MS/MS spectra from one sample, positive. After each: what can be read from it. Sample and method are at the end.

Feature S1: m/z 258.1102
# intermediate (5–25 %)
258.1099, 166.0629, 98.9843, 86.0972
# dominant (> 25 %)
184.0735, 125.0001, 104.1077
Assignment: Neutral losses: C3H6O2 (methyl acetate or propionic acid) to 184.0735. Diagnostic: 184.0735 phosphocholine head group. [M+H]+ of Glycero-3-phosphocholine (C8H20NO6P); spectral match. C[N+](C)(C)CCOP(=O)([O-])OCC(O)CO. Elutes at 0.3 min.

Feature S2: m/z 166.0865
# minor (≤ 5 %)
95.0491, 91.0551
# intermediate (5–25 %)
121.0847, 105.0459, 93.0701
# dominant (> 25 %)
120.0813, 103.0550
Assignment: The precursor loses CH2O2 (formic acid (or H2O + CO)) to 120.0813, C2H5NO2 (glycine) to 91.0551. Diagnostic: 120.0813 phenylalanine immonium, 91.0551 benzyl/tropylium. C9H11NO2, seen as [M+H]+. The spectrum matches Phenylalanine, NC(Cc1ccccc1)C(=O)O (MSI level 2). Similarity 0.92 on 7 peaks. Elutes at 0.5 min.

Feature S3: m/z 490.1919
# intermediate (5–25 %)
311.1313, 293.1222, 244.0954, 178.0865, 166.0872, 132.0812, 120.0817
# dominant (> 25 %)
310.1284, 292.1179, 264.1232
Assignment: Fragment formulas: 310.1284 C15H20NO6+, 292.1179 C15H18NO5+, 264.1232 C14H18NO4+, 178.0865 C10H12NO2+, 166.0872 C9H12NO2+, 132.0812 C9H10N+. Likely formula C21H31NO12 ([M+H]+, ion C21H32NO12+). Likely class: Carboxylic acids and derivatives. (p = 0.99). Elutes at 0.5 min.
Ranked candidates for C21H31NO12 [M+H]+: O=C(O)C(Cc1ccccc1)NCC1(O)OCC(O)C(OC2OC(CO)C(O)C(O)C2O)C1O, p=24%; O=C(O)C(Cc1ccccc1)NCC1(O)OC(CO)C(OC2OC(CO)C(O)C(O)C2O)C1O (in silico), p=6%; none of these, p=70%

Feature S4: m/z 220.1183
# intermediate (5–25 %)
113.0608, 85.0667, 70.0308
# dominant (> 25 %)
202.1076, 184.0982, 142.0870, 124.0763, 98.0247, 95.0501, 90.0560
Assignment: Losses: H4O2 (two waters) to 184.0982. [M+H]+ of C9H17NO5. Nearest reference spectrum pantothenic acid, CC(C)(CO)C(O)C(=O)NCCC(=O)O; the fit is partial, so an isomer is as likely. Elutes at 0.6 min.

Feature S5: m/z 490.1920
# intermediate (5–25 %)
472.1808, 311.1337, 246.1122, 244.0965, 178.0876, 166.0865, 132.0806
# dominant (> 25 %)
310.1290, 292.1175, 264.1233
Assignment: Likely formula C21H31NO12 ([M+H]+, ion C21H32NO12+). (p = 0.99). Elutes at 0.6 min.
Ranked candidates for C21H31NO12 [M+H]+: O=C(O)C(Cc1ccccc1)NCC1(O)OCC(O)C(OC2OC(CO)C(O)C(O)C2O)C1O, p=24%; O=C(O)C(Cc1ccccc1)NCC1(O)OC(CO)C(OC2OC(CO)C(O)C(O)C2O)C1O (in silico), p=6%; none of these, p=70%

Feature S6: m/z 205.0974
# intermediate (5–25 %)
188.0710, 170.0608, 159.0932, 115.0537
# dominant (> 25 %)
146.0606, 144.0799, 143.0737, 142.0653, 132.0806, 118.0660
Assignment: Peaks explained: 146.0606 C9H8NO+, 118.0660 C8H8N+. Putatively Tryptophan (C11H12N2O2, [M+H]+): C(=O)(O)C(N)Cc1c[nH]c2ccccc12. Elutes at 0.9 min.

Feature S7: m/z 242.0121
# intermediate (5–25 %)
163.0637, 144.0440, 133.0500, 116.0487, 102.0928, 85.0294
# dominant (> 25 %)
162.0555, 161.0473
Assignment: Fragments: 162.0555 C9H8NO2+, 144.0440 C9H6NO+, 85.0294 C4H5O2+. Likely formula C9H7NO5S ([M+H]+, ion C9H8NO5S+). (p = 0.97). Elutes at 1.8 min.
Ranked candidates for C9H7NO5S [M+H]+: (2-oxo-1H-quinolin-8-yl) hydrogen sulfate, O=c1ccc2cccc(OS(=O)(=O)O)c2[nH]1, p=24%; (8-hydroxyquinolin-5-yl) hydrogen sulfate, O=S(=O)(O)Oc1ccc(O)c2ncccc12, p=10%; 2,8-Quinolinediol 2-sulfate, O=S(=O)(O)Oc1ccc2cccc(O)c2n1, p=3%; none of these, p=63%

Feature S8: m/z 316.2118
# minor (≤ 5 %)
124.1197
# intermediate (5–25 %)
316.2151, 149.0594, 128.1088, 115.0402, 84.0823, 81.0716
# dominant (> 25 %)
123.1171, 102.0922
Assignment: Likely formula C16H29NO5 ([M+H]+, ion C16H30NO5+). Likely class: Fatty Acyls. (p = 0.91). Elutes at 2.6 min.
Ranked candidates for C16H29NO5 [M+H]+: COC(=O)CCC(=O)OCCN1C(C)(C)CC(O)CC1(C)C, p=11%; CC1(C)CC(OC(=O)CCCC(=O)O)CC(C)(C)N1CCO (in silico), p=3%; COC(=O)CCC(=O)OC1CC(C)(C)N(CCO)C(C)(C)C1 (in silico), p=3%; none of these, p=83%

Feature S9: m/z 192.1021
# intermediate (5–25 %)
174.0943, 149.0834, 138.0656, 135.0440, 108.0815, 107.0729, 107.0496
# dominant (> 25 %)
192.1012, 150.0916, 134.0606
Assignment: Fragments: 150.0916 C9H12NO+, 135.0440 C8H7O2+, 134.0606 C8H8NO+, 108.0815 C7H10N+. Composition C11H14NO2+; not identified further. Likely class: Pyridines and derivatives. (p = 1.00). Elutes at 2.7 min.

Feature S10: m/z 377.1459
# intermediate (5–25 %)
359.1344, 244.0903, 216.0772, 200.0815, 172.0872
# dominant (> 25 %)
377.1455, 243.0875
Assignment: [M+H]+ of Riboflavin (C17H20N4O6); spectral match. Cc1cc2nc3c(=O)[nH]c(=O)nc-3n(CC(O)C(O)C(O)CO)c2cc1C. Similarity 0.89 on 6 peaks. Elutes at 3.3 min.

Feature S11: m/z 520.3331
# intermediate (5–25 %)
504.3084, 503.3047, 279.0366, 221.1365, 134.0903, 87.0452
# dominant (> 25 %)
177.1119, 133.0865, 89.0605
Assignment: Main product ions: 133.0865 C6H13O3+, 89.0605 C4H9O2+. [M+NH4]+, C22H46O12, OCCOCCOCCOCCOCCOCCOCCOCCOCCOCCOCCO, undecaethylene glycol [level 2]. Compound class: Organic oxygen compounds / Organooxygen compounds. Elutes at 3.7 min.

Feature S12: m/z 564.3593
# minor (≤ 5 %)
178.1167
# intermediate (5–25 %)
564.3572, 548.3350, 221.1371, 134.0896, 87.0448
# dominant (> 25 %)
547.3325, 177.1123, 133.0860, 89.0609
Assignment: Peaks explained: 547.3325 C24H51O13+, 177.1123 C8H17O4+, 133.0860 C6H13O3+, 89.0609 C4H9O2+. Putatively dodecaethylene glycol (C24H50O13, [M+NH4]+): OCCOCCOCCOCCOCCOCCOCCOCCOCCOCCOCCOCCO. Elutes at 3.8 min.

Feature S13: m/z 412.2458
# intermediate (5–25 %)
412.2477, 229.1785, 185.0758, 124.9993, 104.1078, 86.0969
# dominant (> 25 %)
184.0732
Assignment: Assigned ions: 184.0732 C5H15NO4P+, 104.1078 C5H14NO+. Lipid: LPC 10:0 (C18H38NO7P, [M+H]+). The spectrum gives chain length, not branching or attachment site. Elutes at 5.2 min.

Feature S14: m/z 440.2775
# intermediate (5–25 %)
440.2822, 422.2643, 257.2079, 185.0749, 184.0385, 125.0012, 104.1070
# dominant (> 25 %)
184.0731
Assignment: Fragments: 184.0731 C5H15NO4P+, 125.0012 C2H6O4P+, 104.1070 C5H14NO+. Level 3: LPC 12:0 | C20H42NO7P | [M+H]+. Elutes at 5.8 min.

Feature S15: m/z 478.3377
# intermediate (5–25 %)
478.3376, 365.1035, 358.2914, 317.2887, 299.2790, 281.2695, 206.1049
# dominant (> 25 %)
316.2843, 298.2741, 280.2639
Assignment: Main product ions: 316.2843 C18H38NO3+, 280.2639 C18H34NO+. Likely formula C24H47NO8 ([M+H]+, ion C24H48NO8+). Likely class: Sphingolipids. (p = 0.97). Elutes at 5.9 min.

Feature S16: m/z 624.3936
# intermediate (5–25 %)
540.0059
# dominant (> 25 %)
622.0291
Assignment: Unknown. Elutes at 6.3 min.

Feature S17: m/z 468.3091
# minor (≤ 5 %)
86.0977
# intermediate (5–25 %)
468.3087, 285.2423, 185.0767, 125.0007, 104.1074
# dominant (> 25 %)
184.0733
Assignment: Main product ions: 184.0733 C5H15NO4P+, 104.1074 C5H14NO+. Fragments are those of a lysophosphatidylcholine. Mass fits LPC 14:0, C22H46NO7P, as [M+H]+. Branching and the place of the chain on the backbone are not determined. Elutes at 6.4 min.

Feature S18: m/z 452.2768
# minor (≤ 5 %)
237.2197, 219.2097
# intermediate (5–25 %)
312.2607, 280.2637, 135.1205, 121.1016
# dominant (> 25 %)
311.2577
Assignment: Fragments are those of a lysophosphatidylethanolamine. Mass fits LPE 16:1, C21H42NO7P, as [M+H]+. Double-bond position and branching are not determined. Elutes at 6.5 min.

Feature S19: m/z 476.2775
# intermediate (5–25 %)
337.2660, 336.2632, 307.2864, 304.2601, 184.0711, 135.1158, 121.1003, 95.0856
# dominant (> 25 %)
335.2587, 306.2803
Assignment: Peaks explained: 335.2587 C21H35O3+, 306.2803 C20H36NO+, 95.0856 C7H11+. Composition C23H43NO7P+; not identified further. (p = 1.00). Elutes at 6.5 min.

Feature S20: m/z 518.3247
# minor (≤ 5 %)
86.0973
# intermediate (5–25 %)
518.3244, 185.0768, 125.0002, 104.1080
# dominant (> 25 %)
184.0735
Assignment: lysophosphatidylcholine; LPC 18:3; C26H48NO7P; [M+H]+. The chain is known only by its carbons and double bonds. Elutes at 6.5 min.

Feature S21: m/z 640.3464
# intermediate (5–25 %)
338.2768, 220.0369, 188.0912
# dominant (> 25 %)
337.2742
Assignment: Assigned ions: 337.2742 C21H37O3+, 220.0369 C7H11NO5P+. Composition C29H55NO12P+; not identified further. Likely class: Glycerophospholipids. (p = 1.00). Elutes at 6.5 min.

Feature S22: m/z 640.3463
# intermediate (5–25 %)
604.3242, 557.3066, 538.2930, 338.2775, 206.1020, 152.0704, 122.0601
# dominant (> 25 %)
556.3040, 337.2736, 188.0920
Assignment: Fragments: 556.3040 C28H47NO8P+, 538.2930 C28H45NO7P+, 337.2736 C21H37O3+, 206.1020 C8H16NO5+, 188.0920 C8H14NO4+, 152.0704 C8H10NO2+. Likely formula C29H54NO12P ([M+H]+, ion C29H55NO12P+). (p = 0.98). Elutes at 6.6 min.
Ranked candidates for C29H54NO12P [M+H]+: CCCCCC=CCC=CCCCCCCCC(=O)OCC(O)COP(=O)(O)OCCNCC1(O)OCC(O)C(O)C1O, p=44%; CCCCCC=CCC=CCCCCCCCC(=O)OC(CO)COP(=O)(O)OCCNCC1(O)OCC(O)C(O)C1O, p=27%; Hexosyl LPE 18:2, CCCCCC=CCC=CCCCCCCCC(=O)OC(CO)COP(=O)(O)OCCNC1OC(CO)C(O)C(O)C1O, p=6%; none of these, p=23%

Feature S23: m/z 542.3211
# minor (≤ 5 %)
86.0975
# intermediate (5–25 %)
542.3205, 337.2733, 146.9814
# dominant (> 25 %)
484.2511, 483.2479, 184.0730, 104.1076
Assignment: Peaks explained: 483.2479 C23H41NaO7P+, 146.9814 C2H5NaO4P+, 104.1076 C5H14NO+. Likely formula C26H50NO7P ([M+Na]+, ion C26H50NNaO7P+). Likely class: Glycerophospholipids. (p = 0.99). Elutes at 6.8 min.

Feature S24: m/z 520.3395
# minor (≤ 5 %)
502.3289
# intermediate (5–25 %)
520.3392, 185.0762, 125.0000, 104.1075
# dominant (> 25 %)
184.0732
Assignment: Main product ions: 502.3289 C26H49NO6P+, 184.0732 C5H15NO4P+, 125.0000 C2H6O4P+, 104.1075 C5H14NO+. Level 3: LPC 18:2 | C26H50NO7P | [M+H]+. Double-bond position and branching are not determined. Elutes at 6.8 min.

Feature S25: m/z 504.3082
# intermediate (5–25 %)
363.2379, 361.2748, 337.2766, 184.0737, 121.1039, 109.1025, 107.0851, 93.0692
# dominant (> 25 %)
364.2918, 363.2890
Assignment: Assigned ions: 363.2890 C23H39O3+, 361.2748 C23H37O3+, 184.0737 C5H15NO4P+. Composition C25H47NO7P+; not identified further. Likely class: Glycerophospholipids. (p = 1.00). Elutes at 6.9 min.

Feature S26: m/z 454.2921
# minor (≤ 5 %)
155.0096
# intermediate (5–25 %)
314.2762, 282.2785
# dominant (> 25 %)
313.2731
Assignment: Lipid: LPE 16:0 (C21H44NO7P, [M+H]+). Elutes at 7.0 min.

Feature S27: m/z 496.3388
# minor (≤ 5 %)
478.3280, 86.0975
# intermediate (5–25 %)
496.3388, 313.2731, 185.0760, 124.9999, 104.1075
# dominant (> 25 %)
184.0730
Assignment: Assigned ions: 124.9999 C2H6O4P+, 104.1075 C5H14NO+, 86.0975 C5H12N+. lysophosphatidylcholine; LPC 16:0; C24H50NO7P; [M+H]+. Branching and the place of the chain on the backbone are not determined. Elutes at 7.0 min.

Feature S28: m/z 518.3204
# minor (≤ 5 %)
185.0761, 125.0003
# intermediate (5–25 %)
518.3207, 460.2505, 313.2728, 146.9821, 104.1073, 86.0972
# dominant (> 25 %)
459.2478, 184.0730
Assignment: Assigned ions: 459.2478 C21H41NaO7P+, 146.9821 C2H5NaO4P+, 104.1073 C5H14NO+. Composition C24H50NNaO7P+; not identified further. Likely class: Glycerophospholipids. (p = 1.00). Elutes at 7.0 min.

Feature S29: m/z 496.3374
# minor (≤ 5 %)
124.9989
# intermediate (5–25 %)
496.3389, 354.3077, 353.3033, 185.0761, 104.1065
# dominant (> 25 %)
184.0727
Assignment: Level 3: LPC 16:0 | C24H50NO7P | [M+H]+. Elutes at 7.3 min.

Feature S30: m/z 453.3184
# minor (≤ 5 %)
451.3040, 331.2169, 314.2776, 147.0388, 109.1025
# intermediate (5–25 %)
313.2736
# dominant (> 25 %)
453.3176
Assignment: Not annotated. Elutes at 8.4 min.

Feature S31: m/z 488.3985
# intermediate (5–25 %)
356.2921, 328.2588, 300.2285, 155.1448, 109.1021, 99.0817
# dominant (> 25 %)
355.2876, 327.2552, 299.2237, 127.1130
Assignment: Assigned ions: 327.2552 C19H35O4+, 299.2237 C17H31O4+, 127.1130 C8H15O+. Composition C27H54NO6+; not identified further. Likely class: Glycerolipids. (p = 1.00). Elutes at 10.3 min.

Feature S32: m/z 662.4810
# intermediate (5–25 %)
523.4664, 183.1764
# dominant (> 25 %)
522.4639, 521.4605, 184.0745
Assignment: No confident match or formula. Elutes at 10.3 min.

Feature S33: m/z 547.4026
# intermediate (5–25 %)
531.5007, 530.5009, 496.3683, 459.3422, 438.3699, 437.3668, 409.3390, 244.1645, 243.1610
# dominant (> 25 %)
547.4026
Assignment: Unassigned. Elutes at 10.9 min.

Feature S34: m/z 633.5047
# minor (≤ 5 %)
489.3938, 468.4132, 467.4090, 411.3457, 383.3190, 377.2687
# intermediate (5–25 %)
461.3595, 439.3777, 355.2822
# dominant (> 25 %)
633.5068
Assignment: Assigned ions: 489.3938 C29H54NaO4+, 461.3595 C27H50NaO4+, 411.3457 C23H48NaO4+, 377.2687 C21H38NaO4+, 355.2822 C19H40NaO4+. Best ion formula, uncertain: C37H70NaO6+. Elutes at 13.1 min.

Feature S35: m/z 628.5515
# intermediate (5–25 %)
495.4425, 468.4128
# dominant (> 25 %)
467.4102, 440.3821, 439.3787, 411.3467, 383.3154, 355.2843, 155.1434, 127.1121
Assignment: Peaks explained: 439.3787 C27H51O4+, 355.2843 C21H39O4+. Level 3: TG 34:0 | C37H70O6 | [M+NH4]+. Sum composition; the individual chains are not resolved. Elutes at 13.2 min.

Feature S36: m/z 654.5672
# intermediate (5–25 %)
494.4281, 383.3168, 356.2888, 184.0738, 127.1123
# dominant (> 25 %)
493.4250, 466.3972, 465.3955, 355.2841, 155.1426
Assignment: Fragment formulas: 493.4250 C31H57O4+, 465.3955 C29H53O4+, 383.3168 C23H43O4+, 355.2841 C21H39O4+, 127.1123 C8H15O+. Level 3: TG 36:1 | C39H72O6 | [M+NH4]+. Elutes at 13.2 min.

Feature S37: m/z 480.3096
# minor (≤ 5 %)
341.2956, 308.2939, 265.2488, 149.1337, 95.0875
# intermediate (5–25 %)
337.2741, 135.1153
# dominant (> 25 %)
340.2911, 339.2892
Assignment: Fragment formulas: 339.2892 C21H39O3+, 337.2741 C21H37O3+. Level 3: LPE 18:1 | C23H46NO7P | [M+H]+. Elutes at 13.2 min.

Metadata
Source given for the study: food metagenome
Mass spectrometer: maXis
Food category: food_source_plant
Extract: ethanol-water (9:1)
Material: Infant_formula_NFS
Method: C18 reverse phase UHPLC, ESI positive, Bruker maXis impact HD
Setting: liquid
Dataset: GFOP - Food - Beverage - Data set 1
